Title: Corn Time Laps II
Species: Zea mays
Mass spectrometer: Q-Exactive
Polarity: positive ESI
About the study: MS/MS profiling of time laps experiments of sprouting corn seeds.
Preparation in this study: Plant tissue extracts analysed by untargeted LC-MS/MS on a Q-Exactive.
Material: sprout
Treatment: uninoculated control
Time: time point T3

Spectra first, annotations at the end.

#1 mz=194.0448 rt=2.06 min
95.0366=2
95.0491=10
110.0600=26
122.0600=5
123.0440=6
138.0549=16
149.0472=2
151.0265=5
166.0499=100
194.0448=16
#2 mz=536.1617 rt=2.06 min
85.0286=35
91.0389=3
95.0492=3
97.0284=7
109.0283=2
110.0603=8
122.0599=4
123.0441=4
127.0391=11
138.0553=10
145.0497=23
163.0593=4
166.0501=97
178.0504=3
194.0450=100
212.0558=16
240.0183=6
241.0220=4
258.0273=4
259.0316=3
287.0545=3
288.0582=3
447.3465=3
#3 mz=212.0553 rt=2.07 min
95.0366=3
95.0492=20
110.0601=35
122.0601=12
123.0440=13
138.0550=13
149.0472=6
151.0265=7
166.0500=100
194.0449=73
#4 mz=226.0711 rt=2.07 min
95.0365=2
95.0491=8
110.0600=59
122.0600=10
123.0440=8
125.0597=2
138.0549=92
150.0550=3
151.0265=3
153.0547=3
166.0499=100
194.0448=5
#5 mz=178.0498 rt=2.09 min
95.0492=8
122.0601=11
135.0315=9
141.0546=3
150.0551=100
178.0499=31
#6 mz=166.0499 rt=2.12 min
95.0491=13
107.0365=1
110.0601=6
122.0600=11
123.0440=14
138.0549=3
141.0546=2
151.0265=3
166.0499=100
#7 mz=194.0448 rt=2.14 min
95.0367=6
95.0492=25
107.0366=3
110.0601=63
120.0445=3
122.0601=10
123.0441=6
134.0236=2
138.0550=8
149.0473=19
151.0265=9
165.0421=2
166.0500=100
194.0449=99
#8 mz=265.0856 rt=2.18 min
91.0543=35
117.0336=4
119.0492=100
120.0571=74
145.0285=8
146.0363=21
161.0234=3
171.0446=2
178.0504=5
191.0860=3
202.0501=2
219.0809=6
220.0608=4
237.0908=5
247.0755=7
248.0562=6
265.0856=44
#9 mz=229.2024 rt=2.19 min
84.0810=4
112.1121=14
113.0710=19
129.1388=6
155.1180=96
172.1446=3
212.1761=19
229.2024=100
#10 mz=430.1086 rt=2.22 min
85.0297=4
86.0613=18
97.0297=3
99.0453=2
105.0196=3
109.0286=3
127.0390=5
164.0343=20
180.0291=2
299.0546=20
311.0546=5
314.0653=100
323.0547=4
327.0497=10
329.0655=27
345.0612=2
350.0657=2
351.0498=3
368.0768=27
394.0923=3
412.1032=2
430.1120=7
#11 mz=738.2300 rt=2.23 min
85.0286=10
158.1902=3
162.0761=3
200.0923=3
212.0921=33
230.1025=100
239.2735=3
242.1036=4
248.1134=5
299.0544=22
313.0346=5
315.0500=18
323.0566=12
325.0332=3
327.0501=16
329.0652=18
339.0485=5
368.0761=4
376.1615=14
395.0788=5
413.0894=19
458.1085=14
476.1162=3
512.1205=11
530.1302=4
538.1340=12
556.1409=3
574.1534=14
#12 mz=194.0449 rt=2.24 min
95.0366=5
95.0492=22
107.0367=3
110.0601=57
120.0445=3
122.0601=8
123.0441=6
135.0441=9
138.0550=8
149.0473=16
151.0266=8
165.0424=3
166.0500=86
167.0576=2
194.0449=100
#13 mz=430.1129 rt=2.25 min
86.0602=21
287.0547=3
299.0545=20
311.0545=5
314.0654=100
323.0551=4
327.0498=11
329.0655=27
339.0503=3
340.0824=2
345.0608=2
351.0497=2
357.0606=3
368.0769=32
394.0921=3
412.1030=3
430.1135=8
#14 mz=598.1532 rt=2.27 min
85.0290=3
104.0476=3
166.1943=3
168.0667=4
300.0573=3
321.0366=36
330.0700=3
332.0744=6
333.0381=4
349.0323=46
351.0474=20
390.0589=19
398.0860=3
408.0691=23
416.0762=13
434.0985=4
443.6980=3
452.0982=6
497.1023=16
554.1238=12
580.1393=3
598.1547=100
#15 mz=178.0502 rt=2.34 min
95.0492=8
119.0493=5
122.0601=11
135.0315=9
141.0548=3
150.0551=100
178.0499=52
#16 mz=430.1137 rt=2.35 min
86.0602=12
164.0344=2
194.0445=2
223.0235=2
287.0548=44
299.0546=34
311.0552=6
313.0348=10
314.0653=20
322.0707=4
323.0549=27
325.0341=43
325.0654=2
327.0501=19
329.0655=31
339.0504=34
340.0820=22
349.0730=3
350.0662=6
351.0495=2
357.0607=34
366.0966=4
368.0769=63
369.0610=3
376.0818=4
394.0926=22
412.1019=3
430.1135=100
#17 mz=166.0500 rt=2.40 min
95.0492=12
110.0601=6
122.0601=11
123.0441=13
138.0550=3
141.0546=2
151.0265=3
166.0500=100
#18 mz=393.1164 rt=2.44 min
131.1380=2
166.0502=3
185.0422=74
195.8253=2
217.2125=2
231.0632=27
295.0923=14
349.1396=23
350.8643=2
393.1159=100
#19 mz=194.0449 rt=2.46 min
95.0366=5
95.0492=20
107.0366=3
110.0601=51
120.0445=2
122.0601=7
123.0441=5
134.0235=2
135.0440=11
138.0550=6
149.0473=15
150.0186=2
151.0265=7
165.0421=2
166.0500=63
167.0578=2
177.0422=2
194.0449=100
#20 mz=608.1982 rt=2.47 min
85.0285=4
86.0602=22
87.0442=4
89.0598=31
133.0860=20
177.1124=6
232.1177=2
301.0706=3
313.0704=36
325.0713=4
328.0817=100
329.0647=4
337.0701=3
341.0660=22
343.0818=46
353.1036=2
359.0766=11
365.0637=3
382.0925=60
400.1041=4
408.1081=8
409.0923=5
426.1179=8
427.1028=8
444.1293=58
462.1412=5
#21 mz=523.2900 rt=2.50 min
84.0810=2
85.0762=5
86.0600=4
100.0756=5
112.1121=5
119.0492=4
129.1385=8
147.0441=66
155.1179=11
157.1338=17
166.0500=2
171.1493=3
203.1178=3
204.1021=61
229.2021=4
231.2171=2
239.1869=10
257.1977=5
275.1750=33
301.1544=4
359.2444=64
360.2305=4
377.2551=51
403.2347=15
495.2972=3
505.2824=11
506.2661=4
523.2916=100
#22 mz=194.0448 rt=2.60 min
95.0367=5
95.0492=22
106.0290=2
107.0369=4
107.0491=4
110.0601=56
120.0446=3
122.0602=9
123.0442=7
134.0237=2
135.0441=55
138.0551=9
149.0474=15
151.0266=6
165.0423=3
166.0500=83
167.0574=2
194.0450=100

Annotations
1 (194.0448): Level 3: related to the [M+H]+ ion of ABOA, CC(=O)c1cccc2oc(=O)[nH]c12, with +O (+15.9949 Da). Ion C9H8NO4+, neutral C9H7NO4. The scaffold is a hypothesis. May be an in-source fragment of 2.
Peak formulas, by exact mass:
- 95.0491 C6H7O+ (loss of C3HNO3)
- 122.0600 C7H8NO+ (loss of C2O3)
- 123.0440 C7H7O2+ (loss of C2HNO2)
- 138.0549 C7H8NO2+ (loss of C2O2)
- 166.0499 C8H8NO3+ (loss of CO)
- 194.0448 C9H8NO4+ (precursor)
2 (536.1617): C21H30NO15+; most likely C21H29NO15 as [M+H]+. No structure assigned. Class: Benzoxazines.
Peak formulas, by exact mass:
- 85.0286 C4H5O2+
- 97.0284 C5H5O2+
- 110.0603 C6H8NO+
- 127.0391 C6H7O3+
- 138.0553 C7H8NO2+
- 145.0497 C6H9O4+
- 163.0593 C6H11O5+
- 166.0501 C8H8NO3+
- 194.0450 C9H8NO4+
- 212.0558 C9H10NO5+
Ranked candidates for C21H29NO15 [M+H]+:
- DIBOA dihexose, COc1ccc2c(c1)OC(OC1OC(CO)C(O)C(OC3OC(CO)C(O)C(O)C3O)C1O)C(=O)N2O 0.14
- COc1ccc2c(c1)OC(OC1OC(CO)C(OC3OC(CO)C(O)C(O)C3O)C(O)C1O)C(=O)N2O (in silico) 0.04
- not listed 0.82
3 (212.0553): The ion is C9H10NO5+. Class: Benzoxazines.
Peak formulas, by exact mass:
- 95.0492 C6H7O+ (loss of C3H3NO4)
- 110.0601 C6H8NO+ (loss of C3H2O4)
- 122.0601 C7H8NO+ (loss of C2H2O4)
- 123.0440 C7H7O2+ (loss of C2H3NO3)
- 138.0550 C7H8NO2+ (loss of C2H2O3)
- 166.0500 C8H8NO3+ (loss of CH2O2)
- 194.0449 C9H8NO4+ (loss of H2O)
4 (226.0711): C10H11NO5, [M+H]+: HDMBOA or an isomer (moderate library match). c1c(OC)ccc2c1OC(O)C(=O)N2OC.
Peak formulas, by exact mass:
- 110.0600 C6H8NO+ (loss of C4H4O4)
- 122.0600 C7H8NO+ (loss of C3H4O4)
- 138.0549 C7H8NO2+ (loss of C3H4O3)
- 150.0550 C8H8NO2+ (loss of C2H4O3)
- 166.0499 C8H8NO3+ (loss of C2H4O2)
5 (178.0498): The ion is C9H8NO3+. May be an in-source fragment.
Peak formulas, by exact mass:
- 95.0492 C6H7O+ (loss of C3HNO2)
- 122.0601 C7H8NO+ (loss of C2O2)
- 150.0551 C8H8NO2+ (loss of CO)
- 178.0499 C9H8NO3+ (precursor)
6 (166.0499): Formula C8H7NO3, ion [M+H]+. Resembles Coixol (COc1ccc2[nH]c(=O)oc2c1) but not peak for peak; possibly an isomer. Co-elutes with 1, which gives this ion as a fragment: possibly formed in the source.
Peak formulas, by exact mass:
- 95.0491 C6H7O+ (loss of C2HNO2)
- 110.0601 C6H8NO+ (loss of C2O2)
- 122.0600 C7H8NO+ (loss of CO2)
- 123.0440 C7H7O2+ (loss of HNCO)
- 138.0549 C7H8NO2+ (loss of CO)
- 151.0265 C7H5NO3+•
- 166.0499 C8H8NO3+ (precursor)
7 (194.0448): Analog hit: Coixol | COc1ccc2[nH]c(=O)oc2c1 | [M+H]+ | delta +27.9949 | +CO. Ion C9H8NO4+, neutral C9H7NO4. The scaffold is a hypothesis.
Peak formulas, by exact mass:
- 95.0492 C6H7O+ (loss of C3HNO3)
- 110.0601 C6H8NO+ (loss of C3O3)
- 122.0601 C7H8NO+ (loss of C2O3)
- 123.0441 C7H7O2+ (loss of C2HNO2)
- 134.0236 C7H4NO2+ (loss of C2H4O2)
- 138.0550 C7H8NO2+ (loss of C2O2)
- 166.0500 C8H8NO3+ (loss of CO)
- 194.0449 C9H8NO4+ (precursor)
8 (265.0856): The ion is C17H13O3+.
Peak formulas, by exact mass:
- 91.0543 C7H7+ (loss of C10H6O3)
- 117.0336 C8H5O+ (loss of C9H8O2)
- 119.0492 C8H7O+ (loss of C9H6O2)
- 120.0571 C8H8O+•
- 145.0285 C9H5O2+ (loss of C8H8O)
- 146.0363 C9H6O2+•
- 219.0809 C16H11O+ (loss of CH2O2)
- 237.0908 C16H13O2+ (loss of CO)
- 247.0755 C17H11O2+ (loss of H2O)
- 265.0856 C17H13O3+ (precursor)
9 (229.2024): The ion is C11H25N4O+.
Peak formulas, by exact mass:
- 84.0810 C5H10N+ (loss of C6H15N3O)
- 112.1121 C7H14N+ (loss of C4H11N3O)
- 113.0710 C5H9N2O+ (loss of C6H16N2)
- 129.1388 C7H17N2+ (loss of C4H8N2O)
- 155.1180 C8H15N2O+ (loss of C3H10N2)
- 212.1761 C11H22N3O+ (loss of NH3)
- 229.2024 C11H25N4O+ (precursor)
10 (430.1086): Unknown.
11 (738.2300): Unknown.
12 (194.0449): The ion is C9H8NO4+.
Peak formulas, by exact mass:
- 95.0492 C6H7O+ (loss of C3HNO3)
- 110.0601 C6H8NO+ (loss of C3O3)
- 122.0601 C7H8NO+ (loss of C2O3)
- 123.0441 C7H7O2+ (loss of C2HNO2)
- 135.0441 C8H7O2+ (loss of CHNO2)
- 138.0550 C7H8NO2+ (loss of C2O2)
- 149.0473 C8H7NO2+•
- 166.0500 C8H8NO3+ (loss of CO)
- 194.0449 C9H8NO4+ (precursor)
13 (430.1129): Best ion formula, uncertain: C21H20NO9+.
Peak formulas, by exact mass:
- 86.0602 C4H8NO+
- 299.0545 C16H11O6+ (loss of C5H9NO3)
- 311.0545 C17H11O6+ (loss of C4H9NO3)
- 314.0654 C16H12NO6+ (loss of C5H8O3)
- 323.0551 C18H11O6+ (loss of C3H9NO3)
- 327.0498 C17H11O7+ (loss of C4H9NO2)
- 329.0655 C17H13O7+ (loss of C4H7NO2)
- 368.0769 C19H14NO7+ (loss of C2H6O2)
- 430.1135 C21H20NO9+ (precursor)
14 (598.1532): No confident match or formula.
15 (178.0502): The ion is C9H8NO3+.
Peak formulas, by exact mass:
- 95.0492 C6H7O+ (loss of C3HNO2)
- 119.0493 C8H7O+ (loss of CHNO2)
- 122.0601 C7H8NO+ (loss of C2O2)
- 150.0551 C8H8NO2+ (loss of CO)
- 178.0499 C9H8NO3+ (precursor)
16 (430.1137): C21H20NO9+; most likely C21H19NO9 as [M+H]+. No structure assigned.
Peak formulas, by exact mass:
- 86.0602 C4H8NO+
- 287.0548 C15H11O6+ (loss of C6H9NO3)
- 299.0546 C16H11O6+ (loss of C5H9NO3)
- 311.0552 C17H11O6+ (loss of C4H9NO3)
- 313.0348 C16H9O7+ (loss of C5H11NO2)
- 314.0653 C16H12NO6+ (loss of C5H8O3)
- 322.0707 C18H12NO5+ (loss of C3H8O4)
- 323.0549 C18H11O6+ (loss of C3H9NO3)
- 325.0341 C17H9O7+ (loss of C4H11NO2)
- 327.0501 C17H11O7+ (loss of C4H9NO2)
- 329.0655 C17H13O7+ (loss of C4H7NO2)
- 339.0504 C18H11O7+ (loss of C3H9NO2)
- 340.0820 C18H14NO6+ (loss of C3H6O3)
- 350.0662 C19H12NO6+ (loss of C2H8O3)
- 357.0607 C18H13O8+ (loss of C3H7NO)
- 366.0966 C20H16NO6+ (loss of CH2O2 + H2O)
- 368.0769 C19H14NO7+ (loss of C2H6O2)
- 369.0610 C19H13O8+ (loss of C2H7NO)
- 376.0818 C21H14NO6+ (loss of 3 H2O)
- 394.0926 C21H16NO7+ (loss of 2 H2O)
- 412.1019 C21H18NO8+ (loss of H2O)
- 430.1135 C21H20NO9+ (precursor)
17 (166.0500): Tentative: Coixol (C8H7NO3, [M+H]+), COc1ccc2[nH]c(=O)oc2c1, or a close isomer. Possibly an in-source product of 19.
Peak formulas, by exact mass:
- 95.0492 C6H7O+ (loss of C2HNO2)
- 110.0601 C6H8NO+ (loss of C2O2)
- 122.0601 C7H8NO+ (loss of CO2)
- 123.0441 C7H7O2+ (loss of HNCO)
- 138.0550 C7H8NO2+ (loss of CO)
- 151.0265 C7H5NO3+•
- 166.0500 C8H8NO3+ (precursor)
18 (393.1164): No annotation.
19 (194.0449): The ion is C9H8NO4+.
Peak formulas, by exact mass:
- 95.0492 C6H7O+ (loss of C3HNO3)
- 110.0601 C6H8NO+ (loss of C3O3)
- 122.0601 C7H8NO+ (loss of C2O3)
- 123.0441 C7H7O2+ (loss of C2HNO2)
- 135.0440 C8H7O2+ (loss of CHNO2)
- 138.0550 C7H8NO2+ (loss of C2O2)
- 149.0473 C8H7NO2+•
- 151.0265 C7H5NO3+•
- 166.0500 C8H8NO3+ (loss of CO)
- 194.0449 C9H8NO4+ (precursor)
20 (608.1982): Best ion formula, uncertain: C28H34NO14+.
Peak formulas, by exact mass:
- 85.0285 C4H5O2+
- 86.0602 C4H8NO+
- 87.0442 C4H7O2+
- 89.0598 C4H9O2+
- 133.0860 C6H13O3+
- 177.1124 C8H17O4+
- 313.0704 C17H13O6+
- 325.0713 C18H13O6+
- 328.0817 C17H14NO6+
- 341.0660 C18H13O7+
- 343.0818 C18H15O7+
- 359.0766 C18H15O8+
- 382.0925 C20H16NO7+
- 400.1041 C20H18NO8+
- 426.1179 C22H20NO8+ (loss of C6H14O6)
- 427.1028 C22H19O9+ (loss of C6H15NO5)
- 444.1293 C22H22NO9+ (loss of C6H12O5)
- 462.1412 C22H24NO10+ (loss of C6H10O4)
21 (523.2900): C29H39N4O5+; most likely C29H38N4O5 as [M+H]+. No structure assigned.
Peak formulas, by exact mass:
- 85.0762 C4H9N2+
- 86.0600 C4H8NO+
- 100.0756 C5H10NO+
- 112.1121 C7H14N+
- 119.0492 C8H7O+
- 129.1385 C7H17N2+
- 147.0441 C9H7O2+
- 155.1179 C8H15N2O+
- 157.1338 C8H17N2O+
- 171.1493 C9H19N2O+
- 203.1178 C12H15N2O+
- 204.1021 C12H14NO2+
- 229.2021 C11H25N4O+
- 239.1869 C12H23N4O+
- 257.1977 C12H25N4O2+
- 275.1750 C16H23N2O2+
- 301.1544 C17H21N2O3+
- 359.2444 C20H31N4O2+ (loss of C9H8O3)
- 377.2551 C20H33N4O3+ (loss of C9H6O2)
- 403.2347 C21H31N4O4+ (loss of C8H8O)
- 495.2972 C28H39N4O4+ (loss of CO)
- 505.2824 C29H37N4O4+ (loss of H2O)
- 506.2661 C29H36N3O5+ (loss of NH3)
- 523.2916 C29H39N4O5+ (precursor)
22 (194.0448): The ion is C9H8NO4+.
Peak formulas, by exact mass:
- 95.0492 C6H7O+ (loss of C3HNO3)
- 107.0491 C7H7O+ (loss of C2HNO3)
- 110.0601 C6H8NO+ (loss of C3O3)
- 122.0602 C7H8NO+ (loss of C2O3)
- 123.0442 C7H7O2+ (loss of C2HNO2)
- 135.0441 C8H7O2+ (loss of CHNO2)
- 138.0551 C7H8NO2+ (loss of C2O2)
- 149.0474 C8H7NO2+•
- 166.0500 C8H8NO3+ (loss of CO)
- 194.0450 C9H8NO4+ (precursor)
